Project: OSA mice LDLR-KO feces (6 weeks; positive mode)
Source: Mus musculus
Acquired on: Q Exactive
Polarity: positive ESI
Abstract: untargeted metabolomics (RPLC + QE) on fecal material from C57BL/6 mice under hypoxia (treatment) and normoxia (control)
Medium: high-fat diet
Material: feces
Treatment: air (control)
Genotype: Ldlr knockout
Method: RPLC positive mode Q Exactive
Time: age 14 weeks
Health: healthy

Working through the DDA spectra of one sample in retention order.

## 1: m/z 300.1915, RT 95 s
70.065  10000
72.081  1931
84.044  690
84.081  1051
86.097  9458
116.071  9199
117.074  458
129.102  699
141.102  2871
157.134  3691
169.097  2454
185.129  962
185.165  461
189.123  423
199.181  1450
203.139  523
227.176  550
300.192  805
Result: Ion C14H26N3O4+, likely [M+H]+ of C14H25N3O4; structure open. Confidence 0.98.
Peak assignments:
m/z 300.192 precursor
m/z 227.176 C12H23N2O2+ (loss of C2H3NO2)
m/z 203.139 C9H19N2O3+ (loss of C5H7NO)
m/z 199.181 C11H23N2O+ (loss of C3H3NO3)
m/z 189.123 C8H17N2O3+ (loss of C6H9NO)
m/z 185.165 C10H21N2O+ (loss of C4H5NO3)
m/z 185.129 C9H17N2O2+ (loss of C5H9NO2)
m/z 169.097 C8H13N2O2+ (loss of C6H13NO2)
m/z 157.134 C8H17N2O+ (loss of C6H9NO3)
m/z 141.102 C7H13N2O+ (loss of C7H13NO3)
m/z 129.102 C6H13N2O+ (loss of C8H13NO3)
m/z 116.071 C5H10NO2+ (loss of C9H16N2O2)
m/z 86.097 C5H12N+
m/z 84.081 C5H10N+
m/z 84.044 C4H6NO+
m/z 72.081 C4H10N+
m/z 70.065 C4H8N+
Structure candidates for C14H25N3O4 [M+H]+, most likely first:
Ala-Ile-Pro, CCC(C)C(NC(=O)C(C)N)C(=O)N1CCCC1C(=O)O, p=50%
Ala-Leu-Pro, CC(C)CC(NC(=O)C(C)N)C(=O)N1CCCC1C(=O)O, p=4%
Leu-Ala-Pro, CC(C)CC(N)C(=O)NC(C)C(=O)N1CCCC1C(=O)O, p=3%
not listed, p=43%

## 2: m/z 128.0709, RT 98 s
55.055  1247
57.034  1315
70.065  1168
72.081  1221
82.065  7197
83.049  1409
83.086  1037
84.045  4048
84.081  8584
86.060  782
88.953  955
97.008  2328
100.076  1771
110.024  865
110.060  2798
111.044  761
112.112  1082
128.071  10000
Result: Ion C6H10NO2+, likely [M+H]+ of C6H9NO2; structure open. Confidence 0.80.
Peak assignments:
m/z 128.071 precursor
m/z 111.044 C6H7O2+ (loss of NH3)
m/z 110.060 C6H8NO+ (loss of H2O)
m/z 100.076 C5H10NO+ (loss of CO)
m/z 86.060 C4H8NO+ (loss of C2H2O)
m/z 84.081 C5H10N+ (loss of CO2)
m/z 84.045 C4H6NO+ (loss of C2H4O)
m/z 83.049 C5H7O+ (loss of CH3NO)
m/z 82.065 C5H8N+ (loss of CH2O2)
m/z 72.081 C4H10N+ (loss of C2O2)
m/z 70.065 C4H8N+ (loss of C2H2O2)
m/z 57.034 C3H5O+ (loss of C3H5NO)
m/z 55.055 C4H7+ (loss of C2H3NO2)
Structure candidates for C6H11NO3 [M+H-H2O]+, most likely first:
Allysine, NC(CCCC=O)C(=O)O, p=10%
5-oxo-norleucine, CC(=O)CCC(N)C(=O)O, p=5%
not listed, p=85%

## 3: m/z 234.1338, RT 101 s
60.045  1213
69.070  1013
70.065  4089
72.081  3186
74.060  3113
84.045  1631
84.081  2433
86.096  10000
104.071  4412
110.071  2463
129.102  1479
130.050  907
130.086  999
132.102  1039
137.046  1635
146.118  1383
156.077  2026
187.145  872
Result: Ion C10H20NO5+, likely [M+H]+ of C10H19NO5; structure open. Likely class: Carboxylic acids and derivatives. Confidence 0.96.
Peak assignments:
m/z 146.118 C7H16NO2+ (loss of C3H4O3)
m/z 132.102 C6H14NO2+ (loss of C4H6O3)
m/z 130.086 C6H12NO2+ (loss of C4H8O3)
m/z 130.050 C5H8NO3+ (loss of C5H12O2)
m/z 104.071 C4H10NO2+ (loss of C6H10O3)
m/z 86.096 C5H12N+ (loss of C5H8O5)
m/z 84.081 C5H10N+ (loss of C5H10O5)
m/z 84.045 C4H6NO+ (loss of C6H14O4)
m/z 74.060 C3H8NO+ (loss of C7H12O4)
m/z 72.081 C4H10N+ (loss of C6H10O5)
m/z 70.065 C4H8N+ (loss of C6H12O5)
m/z 69.070 C5H9+ (loss of C5H11NO5)
m/z 60.045 C2H6NO+ (loss of C8H14O4)
Structure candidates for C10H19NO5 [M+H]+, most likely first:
Hopantenic acid, CC(C)(CO)C(O)C(=O)NCCCC(=O)O, p=11%
CC(CNC(=O)C(O)C(C)(C)CO)C(=O)O, p=4%
not listed, p=85%
